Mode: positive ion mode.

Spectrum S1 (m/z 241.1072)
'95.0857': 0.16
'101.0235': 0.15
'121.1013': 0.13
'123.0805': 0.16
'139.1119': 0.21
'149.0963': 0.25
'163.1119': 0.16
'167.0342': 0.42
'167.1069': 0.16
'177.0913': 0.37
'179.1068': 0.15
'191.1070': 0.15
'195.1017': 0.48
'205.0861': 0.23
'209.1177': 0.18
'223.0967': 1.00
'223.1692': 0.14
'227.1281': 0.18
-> Likely formula C12H16O5 ([M+H]+, ion C12H17O5+). (p = 0.88). Eluted at 8.6 min.
Assigned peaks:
- 223.0967 C12H15O4+ loss of H2O
- 205.0861 C12H13O3+ loss of 2 H2O
- 195.1017 C11H15O3+ loss of CH2O2
- 179.1068 C11H15O2+ loss of CH2O3
- 177.0913 C11H13O2+ loss of CH2O2 + H2O
- 167.1069 C10H15O2+ loss of C2H2O3
- 167.0342 C8H7O4+ loss of C4H10O
- 163.1119 C11H15O+ loss of CH2O4
- 149.0963 C10H13O+ loss of C2H4O4
- 139.1119 C9H15O+
- 123.0805 C8H11O+
- 121.1013 C9H13+
- 101.0235 C4H5O3+
- 95.0857 C7H11+

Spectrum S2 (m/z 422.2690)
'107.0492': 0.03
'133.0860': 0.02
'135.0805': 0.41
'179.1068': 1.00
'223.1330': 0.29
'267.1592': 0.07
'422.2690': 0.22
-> Best ion formula, uncertain: C27H36NO3+. (p = 0.55). Eluted at 8.1 min.
Assigned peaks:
- 422.2690 C27H36NO3+ (precursor)
- 223.1330 C13H19O3+
- 179.1068 C11H15O2+
- 135.0805 C9H11O+

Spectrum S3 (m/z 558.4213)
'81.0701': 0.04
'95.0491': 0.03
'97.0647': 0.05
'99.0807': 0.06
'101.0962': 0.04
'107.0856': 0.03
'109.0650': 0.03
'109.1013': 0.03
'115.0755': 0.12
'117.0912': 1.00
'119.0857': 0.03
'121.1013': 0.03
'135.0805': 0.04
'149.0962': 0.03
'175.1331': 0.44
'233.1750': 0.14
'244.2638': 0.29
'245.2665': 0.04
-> The ion is C27H60NO10+. Class: Organooxygen compounds. (p = 1.00). Eluted at 8.3 min.
Assigned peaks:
- 244.2638 C15H34NO+
- 233.1750 C12H25O4+
- 175.1331 C9H19O3+
- 117.0912 C6H13O2+
- 115.0755 C6H11O2+
- 99.0807 C6H11O+
- 97.0647 C6H9O+

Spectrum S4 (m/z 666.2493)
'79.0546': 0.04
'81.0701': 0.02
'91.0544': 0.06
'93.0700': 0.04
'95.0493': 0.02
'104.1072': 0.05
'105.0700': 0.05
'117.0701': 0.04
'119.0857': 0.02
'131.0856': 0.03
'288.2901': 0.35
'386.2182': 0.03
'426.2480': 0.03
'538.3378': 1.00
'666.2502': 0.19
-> No confident match or formula. Eluted at 8.7 min.

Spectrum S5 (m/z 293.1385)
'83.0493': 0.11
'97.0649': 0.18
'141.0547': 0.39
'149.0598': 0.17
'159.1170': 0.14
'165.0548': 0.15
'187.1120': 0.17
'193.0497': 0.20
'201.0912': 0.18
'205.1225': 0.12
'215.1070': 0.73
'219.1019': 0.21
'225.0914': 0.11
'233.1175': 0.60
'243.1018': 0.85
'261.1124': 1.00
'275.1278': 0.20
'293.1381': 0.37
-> The ion is C16H21O5+. (p = 1.00). Eluted at 8.1 min.
Assigned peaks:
- 293.1381 C16H21O5+ (precursor)
- 275.1278 C16H19O4+ loss of H2O
- 261.1124 C15H17O4+ loss of CH4O
- 243.1018 C15H15O3+ loss of CH6O2
- 233.1175 C14H17O3+ loss of C2H4O2
- 225.0914 C15H13O2+ loss of CH8O3
- 219.1019 C13H15O3+ loss of C3H6O2
- 215.1070 C14H15O2+ loss of C2H6O3
- 205.1225 C13H17O2+ loss of C3H4O3
- 201.0912 C13H13O2+ loss of C3H8O3
- 193.0497 C10H9O4+
- 187.1120 C13H15O+
- 165.0548 C9H9O3+
- 159.1170 C12H15+
- 149.0598 C9H9O2+
- 141.0547 C7H9O3+
- 97.0649 C6H9O+
- 83.0493 C5H7O+

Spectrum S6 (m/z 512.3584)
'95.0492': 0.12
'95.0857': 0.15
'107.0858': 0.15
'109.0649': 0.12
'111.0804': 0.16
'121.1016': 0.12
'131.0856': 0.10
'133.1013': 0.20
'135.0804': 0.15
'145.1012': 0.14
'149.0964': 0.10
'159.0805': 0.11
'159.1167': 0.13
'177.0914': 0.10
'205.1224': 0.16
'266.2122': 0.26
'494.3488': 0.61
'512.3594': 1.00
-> Best ion formula, uncertain: C28H50NO7+. (p = 0.87). Eluted at 8.7 min.
Assigned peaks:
- 512.3594 C28H50NO7+ (precursor)
- 494.3488 C28H48NO6+ loss of H2O
- 266.2122 C16H28NO2+
- 205.1224 C13H17O2+
- 177.0914 C11H13O2+
- 159.1167 C12H15+
- 159.0805 C11H11O+
- 149.0964 C10H13O+
- 145.1012 C11H13+
- 135.0804 C9H11O+
- 133.1013 C10H13+
- 131.0856 C10H11+
- 121.1016 C9H13+
- 111.0804 C7H11O+
- 109.0649 C7H9O+
- 107.0858 C8H11+
- 95.0857 C7H11+
- 95.0492 C6H7O+

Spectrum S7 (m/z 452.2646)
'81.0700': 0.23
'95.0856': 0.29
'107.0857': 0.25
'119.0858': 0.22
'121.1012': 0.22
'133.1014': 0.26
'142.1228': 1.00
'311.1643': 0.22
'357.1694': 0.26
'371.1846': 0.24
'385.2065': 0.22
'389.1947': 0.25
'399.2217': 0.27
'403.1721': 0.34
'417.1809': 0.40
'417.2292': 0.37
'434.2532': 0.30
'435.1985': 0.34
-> The ion is C24H38NO7+. (p = 0.97). Eluted at 8.2 min.
Assigned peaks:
- 434.2532 C24H36NO6+ loss of H2O
- 357.1694 C21H25O5+ loss of C3H13NO2
- 133.1014 C10H13+
- 121.1012 C9H13+
- 119.0858 C9H11+
- 107.0857 C8H11+
- 95.0856 C7H11+
- 81.0700 C6H9+

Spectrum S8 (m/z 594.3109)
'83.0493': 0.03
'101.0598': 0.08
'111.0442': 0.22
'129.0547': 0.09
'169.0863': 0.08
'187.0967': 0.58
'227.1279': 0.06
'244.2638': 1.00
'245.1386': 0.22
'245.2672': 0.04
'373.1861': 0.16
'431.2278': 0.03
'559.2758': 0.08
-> The ion is C27H48NO13+. Class: Carboxylic acids and derivatives. (p = 0.98). Eluted at 8.5 min.
Assigned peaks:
- 559.2758 C27H43O12+ loss of H2O + NH3
- 373.1861 C18H29O8+
- 245.1386 C12H21O5+
- 244.2638 C15H34NO+
- 227.1279 C12H19O4+
- 187.0967 C9H15O4+
- 169.0863 C9H13O3+
- 129.0547 C6H9O3+
- 111.0442 C6H7O2+
- 101.0598 C5H9O2+

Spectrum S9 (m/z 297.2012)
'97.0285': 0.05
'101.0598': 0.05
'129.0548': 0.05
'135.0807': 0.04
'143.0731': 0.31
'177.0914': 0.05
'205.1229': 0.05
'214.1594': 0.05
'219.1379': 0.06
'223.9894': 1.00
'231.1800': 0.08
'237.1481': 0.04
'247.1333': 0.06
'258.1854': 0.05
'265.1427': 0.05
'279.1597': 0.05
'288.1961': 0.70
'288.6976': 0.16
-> No confident match or formula. Eluted at 7.8 min.

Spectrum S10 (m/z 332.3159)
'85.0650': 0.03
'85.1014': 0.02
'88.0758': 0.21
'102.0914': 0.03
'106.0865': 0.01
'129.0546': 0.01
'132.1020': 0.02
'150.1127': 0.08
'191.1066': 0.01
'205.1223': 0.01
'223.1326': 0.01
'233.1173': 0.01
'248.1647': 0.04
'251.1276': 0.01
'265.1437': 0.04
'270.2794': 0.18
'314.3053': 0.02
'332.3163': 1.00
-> The ion is C19H42NO3+. Class: Organonitrogen compounds. (p = 0.98). Eluted at 8.3 min.
Assigned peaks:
- 332.3163 C19H42NO3+ (precursor)
- 314.3053 C19H40NO2+ loss of H2O
- 270.2794 C17H36NO+ loss of C2H6O2
- 150.1127 C6H16NO3+
- 132.1020 C6H14NO2+
- 102.0914 C5H12NO+
- 88.0758 C4H10NO+
- 85.1014 C6H13+
- 85.0650 C5H9O+

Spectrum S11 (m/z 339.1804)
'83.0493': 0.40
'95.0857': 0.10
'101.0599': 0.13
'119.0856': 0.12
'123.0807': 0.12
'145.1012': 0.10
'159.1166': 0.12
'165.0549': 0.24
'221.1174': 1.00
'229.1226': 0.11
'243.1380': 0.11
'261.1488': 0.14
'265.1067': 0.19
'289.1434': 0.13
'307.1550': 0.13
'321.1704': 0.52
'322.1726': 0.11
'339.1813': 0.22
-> Likely formula C18H26O6 ([M+H]+, ion C18H27O6+). (p = 0.93). Eluted at 8.0 min.
Assigned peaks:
- 339.1813 C18H27O6+ (precursor)
- 321.1704 C18H25O5+ loss of H2O
- 307.1550 C17H23O5+ loss of CH4O
- 289.1434 C17H21O4+ loss of CH6O2
- 265.1067 C14H17O5+ loss of C4H10O
- 261.1488 C16H21O3+ loss of C2H6O3
- 243.1380 C16H19O2+ loss of C2H8O4
- 229.1226 C15H17O2+
- 221.1174 C13H17O3+
- 165.0549 C9H9O3+
- 159.1166 C12H15+
- 145.1012 C11H13+
- 123.0807 C8H11O+
- 119.0856 C9H11+
- 101.0599 C5H9O2+
- 95.0857 C7H11+
- 83.0493 C5H7O+

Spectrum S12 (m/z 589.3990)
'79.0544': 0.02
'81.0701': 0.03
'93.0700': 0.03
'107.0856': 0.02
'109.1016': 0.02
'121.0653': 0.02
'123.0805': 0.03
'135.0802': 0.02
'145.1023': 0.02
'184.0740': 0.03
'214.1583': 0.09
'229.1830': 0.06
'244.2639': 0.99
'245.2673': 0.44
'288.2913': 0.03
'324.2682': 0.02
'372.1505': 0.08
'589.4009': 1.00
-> No annotation. Eluted at 8.5 min.

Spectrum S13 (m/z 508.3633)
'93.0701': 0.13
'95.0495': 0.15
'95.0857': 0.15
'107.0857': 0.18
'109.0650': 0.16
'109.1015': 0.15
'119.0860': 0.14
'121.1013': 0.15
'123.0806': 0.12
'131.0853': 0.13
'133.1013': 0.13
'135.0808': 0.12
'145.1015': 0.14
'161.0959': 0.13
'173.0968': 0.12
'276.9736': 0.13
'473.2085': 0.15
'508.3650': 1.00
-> The ion is C29H50NO6+. (p = 0.94). Eluted at 8.0 min.
Assigned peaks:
- 508.3650 C29H50NO6+ (precursor)
- 173.0968 C12H13O+
- 161.0959 C11H13O+
- 145.1015 C11H13+
- 135.0808 C9H11O+
- 133.1013 C10H13+
- 131.0853 C10H11+
- 123.0806 C8H11O+
- 121.1013 C9H13+
- 119.0860 C9H11+
- 109.1015 C8H13+
- 109.0650 C7H9O+
- 107.0857 C8H11+
- 95.0857 C7H11+
- 95.0495 C6H7O+
- 93.0701 C7H9+

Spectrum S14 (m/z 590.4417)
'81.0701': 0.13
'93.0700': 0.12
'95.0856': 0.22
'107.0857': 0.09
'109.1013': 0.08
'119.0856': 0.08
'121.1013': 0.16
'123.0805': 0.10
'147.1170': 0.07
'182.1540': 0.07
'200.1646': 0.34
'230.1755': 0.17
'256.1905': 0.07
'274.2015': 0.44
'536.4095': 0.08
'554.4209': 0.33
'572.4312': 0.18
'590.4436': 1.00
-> The ion is C35H60NO6+. (p = 0.97). Eluted at 7.9 min.
Assigned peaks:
- 590.4436 C35H60NO6+ (precursor)
- 572.4312 C35H58NO5+ loss of H2O
- 554.4209 C35H56NO4+ loss of 2 H2O
- 536.4095 C35H54NO3+ loss of 3 H2O
- 274.2015 C14H28NO4+
- 256.1905 C14H26NO3+
- 230.1755 C12H24NO3+
- 200.1646 C11H22NO2+
- 182.1540 C11H20NO+
- 147.1170 C11H15+
- 123.0805 C8H11O+
- 121.1013 C9H13+
- 119.0856 C9H11+
- 109.1013 C8H13+
- 107.0857 C8H11+
- 95.0856 C7H11+
- 93.0700 C7H9+
- 81.0701 C6H9+

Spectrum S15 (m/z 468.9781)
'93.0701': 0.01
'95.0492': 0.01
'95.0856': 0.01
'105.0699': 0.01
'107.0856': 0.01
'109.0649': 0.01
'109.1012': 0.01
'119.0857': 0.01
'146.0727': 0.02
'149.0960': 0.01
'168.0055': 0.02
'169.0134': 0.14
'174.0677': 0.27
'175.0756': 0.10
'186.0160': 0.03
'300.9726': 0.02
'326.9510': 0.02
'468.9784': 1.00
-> No confident match or formula. Eluted at 8.0 min.

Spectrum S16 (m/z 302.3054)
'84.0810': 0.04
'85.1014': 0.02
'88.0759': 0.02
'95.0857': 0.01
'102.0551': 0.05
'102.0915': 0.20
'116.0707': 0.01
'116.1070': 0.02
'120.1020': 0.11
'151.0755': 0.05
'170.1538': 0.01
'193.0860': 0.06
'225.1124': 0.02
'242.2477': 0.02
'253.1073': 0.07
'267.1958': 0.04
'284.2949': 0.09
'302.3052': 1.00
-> The ion is C18H40NO2+. (p = 1.00). Eluted at 8.7 min.
Assigned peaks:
- 302.3052 C18H40NO2+ (precursor)
- 284.2949 C18H38NO+ loss of H2O
- 242.2477 C15H32NO+ loss of C3H8O
- 95.0857 C7H11+
- 85.1014 C6H13+

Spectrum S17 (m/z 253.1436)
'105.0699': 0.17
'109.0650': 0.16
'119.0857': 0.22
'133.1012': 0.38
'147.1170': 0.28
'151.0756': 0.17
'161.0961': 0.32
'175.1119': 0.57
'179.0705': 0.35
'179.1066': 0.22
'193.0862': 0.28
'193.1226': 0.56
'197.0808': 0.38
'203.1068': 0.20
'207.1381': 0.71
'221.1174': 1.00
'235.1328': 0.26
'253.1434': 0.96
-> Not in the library, but it fragments like Methyl jasmonate (CCC=CCC1C(=O)CCC1CC(=O)OC) offset by +27.9949 = +CO. Likely C14H20O4, observed as [M+H]+. The scaffold is a hypothesis. Eluted at 8.1 min.
Assigned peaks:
- 253.1434 C14H21O4+ (precursor)
- 235.1328 C14H19O3+ loss of H2O
- 221.1174 C13H17O3+ loss of CH4O
- 207.1381 C13H19O2+ loss of CH2O2
- 203.1068 C13H15O2+ loss of CH6O2
- 197.0808 C10H13O4+ loss of C4H8
- 193.1226 C12H17O2+ loss of C2H4O2
- 193.0862 C11H13O3+ loss of C3H8O
- 179.1066 C11H15O2+ loss of C3H6O2
- 179.0705 C10H11O3+ loss of C4H10O
- 175.1119 C12H15O+ loss of C2H6O3
- 161.0961 C11H13O+ loss of C3H8O3
- 151.0756 C9H11O2+
- 147.1170 C11H15+
- 133.1012 C10H13+
- 119.0857 C9H11+
- 109.0650 C7H9O+
- 105.0699 C8H9+

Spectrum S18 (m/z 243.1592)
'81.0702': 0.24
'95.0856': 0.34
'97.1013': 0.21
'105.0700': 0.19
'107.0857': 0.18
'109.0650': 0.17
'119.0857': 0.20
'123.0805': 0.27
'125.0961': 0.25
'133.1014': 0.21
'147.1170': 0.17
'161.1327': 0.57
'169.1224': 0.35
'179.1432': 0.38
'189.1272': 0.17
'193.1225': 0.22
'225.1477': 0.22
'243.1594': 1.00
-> The ion is C13H23O4+. (p = 1.00). Eluted at 7.7 min.
Assigned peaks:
- 243.1594 C13H23O4+ (precursor)
- 193.1225 C12H17O2+ loss of CH6O2
- 189.1272 C13H17O+ loss of 3 H2O
- 179.1432 C12H19O+ loss of CH2O2 + H2O
- 169.1224 C10H17O2+ loss of C3H6O2
- 161.1327 C12H17+ loss of CH6O4
- 147.1170 C11H15+ loss of C2H8O4
- 133.1014 C10H13+
- 125.0961 C8H13O+
- 123.0805 C8H11O+
- 119.0857 C9H11+
- 109.0650 C7H9O+
- 107.0857 C8H11+
- 105.0700 C8H9+
- 97.1013 C7H13+
- 95.0856 C7H11+
- 81.0702 C6H9+

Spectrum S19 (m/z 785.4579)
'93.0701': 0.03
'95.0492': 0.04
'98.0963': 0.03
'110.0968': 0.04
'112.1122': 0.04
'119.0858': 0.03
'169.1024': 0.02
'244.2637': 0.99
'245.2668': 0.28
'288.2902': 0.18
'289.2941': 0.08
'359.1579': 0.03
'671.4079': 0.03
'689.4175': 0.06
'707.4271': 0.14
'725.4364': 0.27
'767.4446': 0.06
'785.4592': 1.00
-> Unassigned. Eluted at 8.5 min.

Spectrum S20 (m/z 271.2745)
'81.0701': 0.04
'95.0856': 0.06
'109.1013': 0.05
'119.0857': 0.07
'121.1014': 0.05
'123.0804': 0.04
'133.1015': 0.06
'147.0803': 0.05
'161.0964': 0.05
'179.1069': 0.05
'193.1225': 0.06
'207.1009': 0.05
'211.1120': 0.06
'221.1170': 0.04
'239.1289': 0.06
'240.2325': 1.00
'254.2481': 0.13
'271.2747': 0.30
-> Best formula C16H34N2O as [M+H]+; not identified further. Eluted at 8.0 min.
Assigned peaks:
- 271.2747 C16H35N2O+ (precursor)
- 254.2481 C16H32NO+ loss of NH3
- 240.2325 C15H30NO+ loss of CH5N
- 133.1015 C10H13+
- 123.0804 C8H11O+
- 121.1014 C9H13+
- 119.0857 C9H11+
- 109.1013 C8H13+
- 95.0856 C7H11+
- 81.0701 C6H9+

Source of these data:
Source given for the study: Ocean Environmental Samples
MS platform: Q Exactive
Method: Q Exactive LC-MS
Project: 220420 PlumesBlooms EnvMetabOrbi
Accession: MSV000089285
